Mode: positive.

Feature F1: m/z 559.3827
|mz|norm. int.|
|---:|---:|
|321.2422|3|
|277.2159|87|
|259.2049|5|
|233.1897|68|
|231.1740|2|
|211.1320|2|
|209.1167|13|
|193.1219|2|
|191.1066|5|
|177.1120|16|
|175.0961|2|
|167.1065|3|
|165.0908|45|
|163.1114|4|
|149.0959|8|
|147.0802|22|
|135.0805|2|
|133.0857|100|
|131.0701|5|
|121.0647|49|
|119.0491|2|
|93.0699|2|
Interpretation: Composition C30H55O9+; not identified further. Estimated probability 0.95. tR 14.5 min.
Annotated peaks: 277.2159: C18H29O2+ | 259.2049: C18H27O+ | 233.1897: C16H25O+ | 209.1167: C12H17O3+ | 191.1066: C12H15O2+ | 177.1120: C8H17O4+ | 165.0908: C10H13O2+ | 163.1114: C11H15O+ | 149.0959: C10H13O+ | 147.0802: C10H11O+ | 133.0857: C6H13O3+ | 131.0701: C6H11O3+ | 121.0647: C8H9O+

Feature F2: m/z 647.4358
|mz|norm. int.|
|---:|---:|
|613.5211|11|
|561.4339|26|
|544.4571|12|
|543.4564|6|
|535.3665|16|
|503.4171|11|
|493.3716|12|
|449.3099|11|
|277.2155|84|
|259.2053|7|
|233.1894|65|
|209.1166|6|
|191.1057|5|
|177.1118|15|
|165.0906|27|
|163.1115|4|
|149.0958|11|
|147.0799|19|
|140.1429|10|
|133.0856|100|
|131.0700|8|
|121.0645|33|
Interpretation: C34H63O11+; most likely C34H62O11 as [M+H]+. No structure assigned. Estimated probability 0.94. tR 14.0 min.
Annotated peaks: 561.4339: C31H61O8+ (C3H2O3 lost) | 493.3716: C26H53O8+ | 449.3099: C23H45O8+ | 277.2155: C18H29O2+ | 259.2053: C18H27O+ | 233.1894: C16H25O+ | 209.1166: C12H17O3+ | 191.1057: C12H15O2+ | 177.1118: C8H17O4+ | 165.0906: C10H13O2+ | 163.1115: C11H15O+ | 149.0958: C10H13O+ | 147.0799: C10H11O+ | 133.0856: C6H13O3+ | 131.0700: C6H11O3+ | 121.0645: C8H9O+
Candidates for C34H62O11 [M+H]+, with the chance of each: Oxtoxynol-10, CC(C)(C)CC(C)(C)c1ccc(OCCOCCOCCOCCOCCOCCOCCOCCOCCOCCO)cc1: 0.45 | CCCCCCCCc1ccc(OCCOCCOCCOCCOCCOCCOCCOCCOCCOCCO)cc1: 0.10 | CC(C)(C)CC(C)(C)c1ccccc1OCCOCCOCCOCCOCCOCCOCCOCCOCCOCCO: 0.04 | not listed: 0.41

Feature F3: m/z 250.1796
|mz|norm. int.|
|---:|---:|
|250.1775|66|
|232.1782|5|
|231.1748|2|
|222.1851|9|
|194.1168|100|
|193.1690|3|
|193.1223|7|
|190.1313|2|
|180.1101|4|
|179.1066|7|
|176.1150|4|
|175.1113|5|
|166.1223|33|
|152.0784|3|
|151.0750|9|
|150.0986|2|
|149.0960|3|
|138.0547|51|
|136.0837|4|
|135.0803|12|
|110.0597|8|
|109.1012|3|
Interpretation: C15H24NO2+; most likely C15H23NO2 as [M+H]+. No structure assigned. Estimated probability 0.94. tR 14.6 min.
Annotated peaks: 250.1775: precursor | 222.1851: C14H24NO+ (CO lost) | 194.1168: C11H16NO2+ (C4H8 lost) | 193.1223: C12H17O2+ (C3H7N lost) | 179.1066: C11H15O2+ (C4H9N lost) | 175.1113: C12H15O+ (C3H9NO lost) | 166.1223: C10H16NO+ (C5H8O lost) | 151.0750: C9H11O2+ (C6H13N lost) | 138.0547: C7H8NO2+ | 135.0803: C9H11O+ | 110.0597: C6H8NO+

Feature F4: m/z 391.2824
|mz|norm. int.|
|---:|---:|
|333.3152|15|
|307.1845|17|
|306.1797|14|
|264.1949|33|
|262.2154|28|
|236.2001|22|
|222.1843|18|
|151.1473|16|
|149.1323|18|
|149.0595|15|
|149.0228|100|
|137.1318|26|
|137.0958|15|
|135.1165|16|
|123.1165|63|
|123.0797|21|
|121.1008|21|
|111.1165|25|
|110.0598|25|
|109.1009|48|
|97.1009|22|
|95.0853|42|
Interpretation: C24H39O4+; most likely C24H38O4 as [M+H]+. No structure assigned. Estimated probability 0.91. tR 32.6 min.
Annotated peaks: 151.1473: C11H19+ | 149.1323: C11H17+ | 149.0595: C9H9O2+ | 149.0228: C8H5O3+ | 137.1318: C10H17+ | 137.0958: C9H13O+ | 135.1165: C10H15+ | 123.1165: C9H15+ | 123.0797: C8H11O+ | 121.1008: C9H13+ | 111.1165: C8H15+ | 109.1009: C8H13+ | 97.1009: C7H13+ | 95.0853: C7H11+

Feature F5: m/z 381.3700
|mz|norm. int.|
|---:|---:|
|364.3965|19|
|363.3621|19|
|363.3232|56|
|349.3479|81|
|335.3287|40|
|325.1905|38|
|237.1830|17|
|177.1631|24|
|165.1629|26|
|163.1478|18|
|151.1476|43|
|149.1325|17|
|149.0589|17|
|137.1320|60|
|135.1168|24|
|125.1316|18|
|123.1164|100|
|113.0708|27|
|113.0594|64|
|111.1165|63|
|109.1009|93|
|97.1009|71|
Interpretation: Tentative composition C25H49O2+. Estimated probability 0.72. tR 34.7 min.
Annotated peaks: 363.3621: C25H47O+ (H2O lost) | 349.3479: C24H45O+ (CH4O lost) | 335.3287: C23H43O+ (C2H6O lost) | 177.1631: C13H21+ | 165.1629: C12H21+ | 163.1478: C12H19+ | 151.1476: C11H19+ | 149.1325: C11H17+ | 137.1320: C10H17+ | 135.1168: C10H15+ | 125.1316: C9H17+ | 123.1164: C9H15+ | 113.0594: C6H9O2+ | 111.1165: C8H15+ | 109.1009: C8H13+ | 97.1009: C7H13+

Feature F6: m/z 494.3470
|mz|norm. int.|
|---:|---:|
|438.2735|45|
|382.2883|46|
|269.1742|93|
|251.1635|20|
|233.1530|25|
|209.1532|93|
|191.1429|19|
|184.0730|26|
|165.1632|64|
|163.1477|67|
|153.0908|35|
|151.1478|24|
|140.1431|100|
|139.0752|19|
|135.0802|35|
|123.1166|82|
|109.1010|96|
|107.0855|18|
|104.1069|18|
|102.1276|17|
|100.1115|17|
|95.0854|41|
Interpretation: Composition C28H48NO6+; not identified further. Estimated probability 0.98. tR 21.8 min.
Annotated peaks: 269.1742: C15H25O4+ | 251.1635: C15H23O3+ | 233.1530: C15H21O2+ | 209.1532: C13H21O2+ | 191.1429: C13H19O+ | 184.0730: C9H12O4+• | 165.1632: C12H21+ | 163.1477: C12H19+ | 153.0908: C9H13O2+ | 151.1478: C11H19+ | 139.0752: C8H11O2+ | 135.0802: C9H11O+ | 123.1166: C9H15+ | 109.1010: C8H13+ | 107.0855: C8H11+ | 95.0854: C7H11+

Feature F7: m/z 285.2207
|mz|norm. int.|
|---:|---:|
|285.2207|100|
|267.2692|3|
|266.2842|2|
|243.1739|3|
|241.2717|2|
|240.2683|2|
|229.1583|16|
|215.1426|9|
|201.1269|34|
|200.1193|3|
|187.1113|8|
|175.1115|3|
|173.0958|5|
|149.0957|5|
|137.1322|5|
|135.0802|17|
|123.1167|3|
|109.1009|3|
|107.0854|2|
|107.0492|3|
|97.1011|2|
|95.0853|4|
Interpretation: Composition C20H29O+; not identified further. Estimated probability 1.00. tR 22.0 min.
Annotated peaks: 285.2207: precursor | 243.1739: C17H23O+ (C3H6 lost) | 229.1583: C16H21O+ (C4H8 lost) | 215.1426: C15H19O+ (C5H10 lost) | 201.1269: C14H17O+ (C6H12 lost) | 187.1113: C13H15O+ (C7H14 lost) | 175.1115: C12H15O+ | 173.0958: C12H13O+ | 149.0957: C10H13O+ | 137.1322: C10H17+ | 135.0802: C9H11O+ | 123.1167: C9H15+ | 109.1009: C8H13+ | 107.0854: C8H11+ | 107.0492: C7H7O+ | 97.1011: C7H13+ | 95.0853: C7H11+

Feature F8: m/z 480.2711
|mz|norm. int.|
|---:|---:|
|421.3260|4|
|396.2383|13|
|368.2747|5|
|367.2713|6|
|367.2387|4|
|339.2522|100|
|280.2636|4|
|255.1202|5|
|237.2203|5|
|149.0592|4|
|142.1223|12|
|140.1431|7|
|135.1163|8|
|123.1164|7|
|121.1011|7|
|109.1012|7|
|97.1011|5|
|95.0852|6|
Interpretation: C22H43NO8P+; most likely C22H42NO8P as [M+H]+. No structure assigned. Likely class: Glycerophospholipids. Estimated probability 0.99. tR 16.9 min.
Annotated peaks: 367.2387: C21H36O3P+ | 339.2522: C20H35O4+ | 280.2636: C18H34NO+ | 237.2203: C16H29O+ | 149.0592: C9H9O2+ | 142.1223: C8H16NO+ | 140.1431: C9H18N+ | 135.1163: C10H15+ | 123.1164: C9H15+ | 121.1011: C9H13+ | 109.1012: C8H13+ | 97.1011: C7H13+ | 95.0852: C7H11+
Candidates for C22H42NO8P [M+H]+, with the chance of each: CCCCCCC=CCCCCCCCC(=O)OCC(COP(=O)(O)OCCN)OC=O (in silico): 0.05 | not listed: 0.95

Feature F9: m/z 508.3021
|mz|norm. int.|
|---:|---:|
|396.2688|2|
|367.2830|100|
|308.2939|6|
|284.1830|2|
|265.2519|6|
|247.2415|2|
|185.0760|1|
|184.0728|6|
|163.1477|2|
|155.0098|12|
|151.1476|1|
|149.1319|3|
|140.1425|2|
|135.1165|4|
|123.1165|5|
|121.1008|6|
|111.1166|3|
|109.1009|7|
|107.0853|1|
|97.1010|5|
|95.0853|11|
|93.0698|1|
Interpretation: Composition C24H47NO8P+; not identified further. Estimated probability 1.00. tR 21.4 min.
Annotated peaks: 367.2830: C22H39O4+ | 308.2939: C20H38NO+ | 265.2519: C18H33O+ | 184.0728: C5H15NO4P+ | 155.0098: C3H8O5P+ | 135.1165: C10H15+ | 123.1165: C9H15+ | 121.1008: C9H13+ | 109.1009: C8H13+ | 97.1010: C7H13+ | 95.0853: C7H11+

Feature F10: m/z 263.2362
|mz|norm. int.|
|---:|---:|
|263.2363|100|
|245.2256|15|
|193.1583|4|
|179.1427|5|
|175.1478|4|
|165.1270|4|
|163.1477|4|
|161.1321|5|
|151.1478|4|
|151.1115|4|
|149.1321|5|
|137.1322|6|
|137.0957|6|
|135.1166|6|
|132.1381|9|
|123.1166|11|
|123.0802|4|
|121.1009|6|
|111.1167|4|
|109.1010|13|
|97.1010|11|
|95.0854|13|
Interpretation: Composition C18H31O+; not identified further. Estimated probability 1.00. tR 22.9 min.
Annotated peaks: 263.2363: precursor | 245.2256: C18H29+ (H2O lost) | 193.1583: C13H21O+ (C5H10 lost) | 179.1427: C12H19O+ (C6H12 lost) | 175.1478: C13H19+ (C5H12O lost) | 165.1270: C11H17O+ (C7H14 lost) | 163.1477: C12H19+ | 161.1321: C12H17+ | 151.1478: C11H19+ | 151.1115: C10H15O+ | 149.1321: C11H17+ | 137.1322: C10H17+ | 137.0957: C9H13O+ | 135.1166: C10H15+ | 123.1166: C9H15+ | 123.0802: C8H11O+ | 121.1009: C9H13+ | 111.1167: C8H15+ | 109.1010: C8H13+ | 97.1010: C7H13+ | 95.0854: C7H11+

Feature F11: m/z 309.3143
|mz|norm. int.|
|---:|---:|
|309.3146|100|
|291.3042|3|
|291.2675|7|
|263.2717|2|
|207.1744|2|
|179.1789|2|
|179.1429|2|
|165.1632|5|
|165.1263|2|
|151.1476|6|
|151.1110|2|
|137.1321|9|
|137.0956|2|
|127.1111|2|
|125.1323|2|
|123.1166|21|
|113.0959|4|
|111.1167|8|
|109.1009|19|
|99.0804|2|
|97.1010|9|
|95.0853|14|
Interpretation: Composition C21H41O+; not identified further. Estimated probability 1.00. tR 29.8 min.
Annotated peaks: 309.3146: precursor | 291.3042: C21H39+ (H2O lost) | 263.2717: C19H35+ (C2H6O lost) | 179.1789: C13H23+ | 165.1632: C12H21+ | 151.1476: C11H19+ | 137.1321: C10H17+ | 127.1111: C8H15O+ | 125.1323: C9H17+ | 123.1166: C9H15+ | 113.0959: C7H13O+ | 111.1167: C8H15+ | 109.1009: C8H13+ | 99.0804: C6H11O+ | 97.1010: C7H13+ | 95.0853: C7H11+

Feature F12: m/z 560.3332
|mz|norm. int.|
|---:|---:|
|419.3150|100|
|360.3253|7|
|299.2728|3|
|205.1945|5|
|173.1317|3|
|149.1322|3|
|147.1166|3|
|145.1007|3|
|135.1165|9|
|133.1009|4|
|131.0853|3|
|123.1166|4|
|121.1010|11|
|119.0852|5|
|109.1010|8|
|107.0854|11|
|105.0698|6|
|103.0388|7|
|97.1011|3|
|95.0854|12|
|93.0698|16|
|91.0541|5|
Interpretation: Composition C28H51NO8P+; not identified further. Estimated probability 1.00. tR 24.8 min.
Annotated peaks: 419.3150: C26H43O4+ | 360.3253: C24H42NO+ | 205.1945: C15H25+ | 135.1165: C10H15+ | 133.1009: C10H13+ | 121.1010: C9H13+ | 119.0852: C9H11+ | 109.1010: C8H13+ | 107.0854: C8H11+ | 105.0698: C8H9+ | 103.0388: C4H7O3+ | 95.0854: C7H11+ | 93.0698: C7H9+ | 91.0541: C7H7+

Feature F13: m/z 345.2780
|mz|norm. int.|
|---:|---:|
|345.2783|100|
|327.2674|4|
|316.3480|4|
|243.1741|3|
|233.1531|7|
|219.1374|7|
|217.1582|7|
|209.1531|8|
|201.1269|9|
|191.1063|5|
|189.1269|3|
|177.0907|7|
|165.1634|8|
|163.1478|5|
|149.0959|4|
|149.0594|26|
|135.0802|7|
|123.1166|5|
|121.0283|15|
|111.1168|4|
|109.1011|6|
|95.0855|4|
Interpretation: Composition C23H37O2+; not identified further. Estimated probability 0.93. tR 33.8 min.
Annotated peaks: 345.2783: precursor | 327.2674: C23H35O+ (H2O lost) | 243.1741: C17H23O+ | 233.1531: C15H21O2+ | 219.1374: C14H19O2+ | 217.1582: C15H21O+ | 209.1531: C13H21O2+ | 201.1269: C14H17O+ | 191.1063: C12H15O2+ | 189.1269: C13H17O+ | 177.0907: C11H13O2+ | 165.1634: C12H21+ | 163.1478: C12H19+ | 149.0959: C10H13O+ | 149.0594: C9H9O2+ | 135.0802: C9H11O+ | 123.1166: C9H15+ | 121.0283: C7H5O2+ | 111.1168: C8H15+ | 109.1011: C8H13+ | 95.0855: C7H11+

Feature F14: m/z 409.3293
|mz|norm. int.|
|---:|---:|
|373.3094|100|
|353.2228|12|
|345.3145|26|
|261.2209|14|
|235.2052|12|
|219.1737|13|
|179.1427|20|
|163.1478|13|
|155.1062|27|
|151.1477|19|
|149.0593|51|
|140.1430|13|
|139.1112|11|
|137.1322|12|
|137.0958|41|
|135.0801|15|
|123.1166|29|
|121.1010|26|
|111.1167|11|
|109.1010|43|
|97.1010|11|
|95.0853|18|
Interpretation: Composition C25H45O4+; not identified further. Estimated probability 0.95. tR 18.5 min.
Annotated peaks: 373.3094: C25H41O2+ (2 H2O lost) | 345.3145: C24H41O+ (CH2O2 + H2O lost) | 261.2209: C18H29O+ | 235.2052: C16H27O+ | 219.1737: C15H23O+ | 179.1427: C12H19O+ | 163.1478: C12H19+ | 155.1062: C9H15O2+ | 151.1477: C11H19+ | 149.0593: C9H9O2+ | 139.1112: C9H15O+ | 137.1322: C10H17+ | 137.0958: C9H13O+ | 135.0801: C9H11O+ | 123.1166: C9H15+ | 121.1010: C9H13+ | 111.1167: C8H15+ | 109.1010: C8H13+ | 97.1010: C7H13+ | 95.0853: C7H11+

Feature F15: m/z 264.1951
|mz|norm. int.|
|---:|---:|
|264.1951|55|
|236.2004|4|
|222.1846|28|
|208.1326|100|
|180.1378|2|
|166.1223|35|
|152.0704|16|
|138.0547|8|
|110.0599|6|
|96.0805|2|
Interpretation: C16H26NO2+; most likely C16H25NO2 as [M+H]+. No structure assigned. Estimated probability 0.94. tR 15.1 min.
Annotated peaks: 264.1951: precursor | 236.2004: C15H26NO+ (CO lost) | 222.1846: C14H24NO+ (C2H2O lost) | 208.1326: C12H18NO2+ (C4H8 lost) | 166.1223: C10H16NO+ (C6H10O lost) | 152.0704: C8H10NO2+ | 138.0547: C7H8NO2+ | 110.0599: C6H8NO+
Candidates for C16H25NO2 [M+H]+, with the chance of each: N-(3,5-ditert-butyl-2-hydroxyphenyl)acetamide, CC(=O)Nc1cc(C(C)(C)C)cc(C(C)(C)C)c1O: 0.10 | N-(3,5-ditert-butyl-4-hydroxyphenyl)acetamide, CC(=O)Nc1cc(C(C)(C)C)c(O)c(C(C)(C)C)c1: 0.09 | not listed: 0.81

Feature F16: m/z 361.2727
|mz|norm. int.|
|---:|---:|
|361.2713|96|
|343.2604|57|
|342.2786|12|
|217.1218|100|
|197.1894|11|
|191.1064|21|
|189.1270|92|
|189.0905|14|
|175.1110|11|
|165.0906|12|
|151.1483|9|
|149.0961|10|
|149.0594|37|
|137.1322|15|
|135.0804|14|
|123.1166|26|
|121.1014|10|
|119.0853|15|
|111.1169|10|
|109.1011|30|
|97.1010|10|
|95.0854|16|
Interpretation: Composition C23H37O3+; not identified further. Estimated probability 0.98. tR 23.1 min.
Annotated peaks: 361.2713: precursor | 343.2604: C23H35O2+ (H2O lost) | 217.1218: C14H17O2+ | 197.1894: C13H25O+ | 191.1064: C12H15O2+ | 189.1270: C13H17O+ | 189.0905: C12H13O2+ | 175.1110: C12H15O+ | 165.0906: C10H13O2+ | 151.1483: C11H19+ | 149.0961: C10H13O+ | 149.0594: C9H9O2+ | 137.1322: C10H17+ | 135.0804: C9H11O+ | 123.1166: C9H15+ | 121.1014: C9H13+ | 119.0853: C9H11+ | 111.1169: C8H15+ | 109.1011: C8H13+ | 97.1010: C7H13+ | 95.0854: C7H11+

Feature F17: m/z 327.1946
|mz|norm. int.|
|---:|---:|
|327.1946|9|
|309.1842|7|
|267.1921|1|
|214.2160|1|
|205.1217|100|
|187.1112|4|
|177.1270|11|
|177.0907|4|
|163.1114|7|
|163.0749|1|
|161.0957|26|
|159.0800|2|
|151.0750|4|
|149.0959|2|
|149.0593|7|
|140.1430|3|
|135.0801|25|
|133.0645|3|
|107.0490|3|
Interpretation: Composition C21H27O3+; not identified further. Estimated probability 0.99. tR 17.1 min.
Annotated peaks: 327.1946: precursor | 309.1842: C21H25O2+ (H2O lost) | 205.1217: C13H17O2+ | 187.1112: C13H15O+ | 177.1270: C12H17O+ | 177.0907: C11H13O2+ | 163.1114: C11H15O+ | 161.0957: C11H13O+ | 151.0750: C9H11O2+ | 149.0593: C9H9O2+ | 135.0801: C9H11O+

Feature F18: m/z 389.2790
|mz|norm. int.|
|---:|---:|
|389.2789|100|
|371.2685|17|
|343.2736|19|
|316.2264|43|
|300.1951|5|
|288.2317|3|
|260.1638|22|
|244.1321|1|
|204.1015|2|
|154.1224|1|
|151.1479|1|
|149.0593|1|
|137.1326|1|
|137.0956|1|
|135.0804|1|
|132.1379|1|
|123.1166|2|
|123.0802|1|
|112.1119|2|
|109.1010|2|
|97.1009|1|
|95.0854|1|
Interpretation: C23H37N2O3+; most likely C23H36N2O3 as [M+H]+. No structure assigned. Estimated probability 0.84. tR 25.2 min.
Annotated peaks: 389.2789: precursor | 371.2685: C23H35N2O2+ (H2O lost) | 343.2736: C22H35N2O+ (CH2O2 lost) | 316.2264: C20H30NO2+ (C3H7NO lost) | 300.1951: C19H26NO2+ (C4H11NO lost) | 288.2317: C19H30NO+ | 260.1638: C16H22NO2+ | 204.1015: C12H14NO2+ | 123.1166: C9H15+ | 109.1010: C8H13+

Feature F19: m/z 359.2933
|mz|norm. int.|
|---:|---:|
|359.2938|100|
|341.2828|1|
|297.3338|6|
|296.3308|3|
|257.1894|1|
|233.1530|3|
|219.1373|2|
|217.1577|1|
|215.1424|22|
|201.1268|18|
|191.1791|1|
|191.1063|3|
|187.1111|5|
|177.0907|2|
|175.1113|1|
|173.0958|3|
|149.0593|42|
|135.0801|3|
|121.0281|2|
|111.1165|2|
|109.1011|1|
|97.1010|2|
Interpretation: Precursor ion composition C24H39O2+; no structure assigned. tR 34.6 min.
Annotated peaks: 359.2938: precursor | 233.1530: C15H21O2+ | 219.1373: C14H19O2+ | 215.1424: C15H19O+ | 201.1268: C14H17O+ | 191.1063: C12H15O2+ | 187.1111: C13H15O+ | 177.0907: C11H13O2+ | 173.0958: C12H13O+ | 149.0593: C9H9O2+ | 135.0801: C9H11O+ | 111.1165: C8H15+ | 97.1010: C7H13+

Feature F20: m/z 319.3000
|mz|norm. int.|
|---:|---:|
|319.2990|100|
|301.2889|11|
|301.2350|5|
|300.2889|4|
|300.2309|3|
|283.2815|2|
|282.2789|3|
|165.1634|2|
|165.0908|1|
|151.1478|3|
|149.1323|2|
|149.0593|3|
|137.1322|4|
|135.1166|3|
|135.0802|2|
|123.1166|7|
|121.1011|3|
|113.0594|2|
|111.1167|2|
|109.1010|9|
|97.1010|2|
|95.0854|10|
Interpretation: Composition C22H39O+; not identified further. Estimated probability 1.00. tR 21.7 min.
Annotated peaks: 319.2990: precursor | 301.2889: C22H37+ (H2O lost) | 165.1634: C12H21+ | 151.1478: C11H19+ | 149.1323: C11H17+ | 137.1322: C10H17+ | 135.1166: C10H15+ | 135.0802: C9H11O+ | 123.1166: C9H15+ | 121.1011: C9H13+ | 111.1167: C8H15+ | 109.1010: C8H13+ | 97.1010: C7H13+ | 95.0854: C7H11+

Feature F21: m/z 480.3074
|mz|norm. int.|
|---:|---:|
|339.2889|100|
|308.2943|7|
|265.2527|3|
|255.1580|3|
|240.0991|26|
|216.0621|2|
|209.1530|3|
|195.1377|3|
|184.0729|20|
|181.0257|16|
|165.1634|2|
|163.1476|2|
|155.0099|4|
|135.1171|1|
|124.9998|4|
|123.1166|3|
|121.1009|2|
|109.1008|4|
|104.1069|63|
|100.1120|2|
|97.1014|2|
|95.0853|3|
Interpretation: Composition C23H47NO7P+; not identified further. Estimated probability 1.00. tR 21.9 min.
Annotated peaks: 339.2889: C21H39O3+ | 308.2943: C20H38NO+ | 240.0991: C8H19NO5P+ | 184.0729: C5H15NO4P+ | 181.0257: C5H10O5P+ | 124.9998: C2H6O4P+ | 104.1069: C5H14NO+

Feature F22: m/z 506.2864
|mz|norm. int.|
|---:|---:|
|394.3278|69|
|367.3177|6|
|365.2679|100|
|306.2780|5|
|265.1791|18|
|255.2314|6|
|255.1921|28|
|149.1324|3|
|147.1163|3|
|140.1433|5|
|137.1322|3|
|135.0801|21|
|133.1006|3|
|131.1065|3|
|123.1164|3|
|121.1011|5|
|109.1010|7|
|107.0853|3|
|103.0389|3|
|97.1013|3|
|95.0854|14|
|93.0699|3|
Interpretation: Composition C24H45NO8P+; not identified further. Likely class: Glycerophospholipids. Estimated probability 0.98. tR 18.6 min.
Annotated peaks: 367.3177: C23H43O3+ | 365.2679: C22H37O4+ | 306.2780: C20H36NO+ | 265.1791: C16H25O3+ | 255.2314: C16H31O2+ | 140.1433: C9H18N+ | 135.0801: C9H11O+ | 121.1011: C9H13+ | 109.1010: C8H13+ | 95.0854: C7H11+

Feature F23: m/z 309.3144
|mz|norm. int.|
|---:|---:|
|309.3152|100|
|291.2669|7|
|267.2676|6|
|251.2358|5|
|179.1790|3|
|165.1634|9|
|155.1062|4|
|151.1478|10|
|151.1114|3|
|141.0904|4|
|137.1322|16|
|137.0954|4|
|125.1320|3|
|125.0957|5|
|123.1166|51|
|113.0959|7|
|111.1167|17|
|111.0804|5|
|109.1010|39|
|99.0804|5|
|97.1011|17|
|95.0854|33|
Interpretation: Composition C21H41O+; not identified further. Estimated probability 1.00. tR 30.9 min.
Annotated peaks: 309.3152: precursor | 267.2676: C18H35O+ (C3H6 lost) | 251.2358: C17H31O+ (C4H10 lost) | 179.1790: C13H23+ | 165.1634: C12H21+ | 151.1478: C11H19+ | 137.1322: C10H17+ | 125.1320: C9H17+ | 125.0957: C8H13O+ | 123.1166: C9H15+ | 113.0959: C7H13O+ | 111.1167: C8H15+ | 111.0804: C7H11O+ | 109.1010: C8H13+ | 99.0804: C6H11O+ | 97.1011: C7H13+ | 95.0854: C7H11+

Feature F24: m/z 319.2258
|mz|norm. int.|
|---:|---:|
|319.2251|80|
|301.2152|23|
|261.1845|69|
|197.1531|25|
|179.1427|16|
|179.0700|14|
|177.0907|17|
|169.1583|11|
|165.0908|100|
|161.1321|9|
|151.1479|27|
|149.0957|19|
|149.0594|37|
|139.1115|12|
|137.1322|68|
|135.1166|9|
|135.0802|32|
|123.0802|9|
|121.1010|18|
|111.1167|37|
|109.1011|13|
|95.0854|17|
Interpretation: Composition C20H31O3+; not identified further. Estimated probability 0.99. tR 15.4 min.
Annotated peaks: 319.2251: precursor | 301.2152: C20H29O2+ (H2O lost) | 261.1845: C17H25O2+ (C3H6O lost) | 197.1531: C12H21O2+ | 179.1427: C12H19O+ | 179.0700: C10H11O3+ | 177.0907: C11H13O2+ | 169.1583: C11H21O+ | 165.0908: C10H13O2+ | 161.1321: C12H17+ | 151.1479: C11H19+ | 149.0957: C10H13O+ | 149.0594: C9H9O2+ | 139.1115: C9H15O+ | 137.1322: C10H17+ | 135.1166: C10H15+ | 135.0802: C9H11O+ | 123.0802: C8H11O+ | 121.1010: C9H13+ | 111.1167: C8H15+ | 109.1011: C8H13+ | 95.0854: C7H11+

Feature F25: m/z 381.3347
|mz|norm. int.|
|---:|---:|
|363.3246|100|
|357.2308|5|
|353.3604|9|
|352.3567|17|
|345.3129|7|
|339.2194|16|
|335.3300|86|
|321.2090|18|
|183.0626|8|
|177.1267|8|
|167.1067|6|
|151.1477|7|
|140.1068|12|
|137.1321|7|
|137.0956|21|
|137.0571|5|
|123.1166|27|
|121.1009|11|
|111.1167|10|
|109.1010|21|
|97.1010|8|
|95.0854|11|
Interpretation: Composition C24H45O3+; not identified further. Estimated probability 0.99. tR 26.9 min.
Annotated peaks: 363.3246: C24H43O2+ (H2O lost) | 345.3129: C24H41O+ (2 H2O lost) | 335.3300: C23H43O+ (CH2O2 lost) | 177.1267: C12H17O+ | 167.1067: C10H15O2+ | 151.1477: C11H19+ | 137.1321: C10H17+ | 137.0956: C9H13O+ | 123.1166: C9H15+ | 121.1009: C9H13+ | 111.1167: C8H15+ | 109.1010: C8H13+ | 97.1010: C7H13+ | 95.0854: C7H11+

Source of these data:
Source: Homo sapiens
Mass spectrometer: LTQ Orbitrap Velos
Method: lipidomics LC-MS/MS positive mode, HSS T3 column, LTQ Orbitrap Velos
Time: 0 h
Treatment: mock infection
Material: primary human airway epithelial cells
Data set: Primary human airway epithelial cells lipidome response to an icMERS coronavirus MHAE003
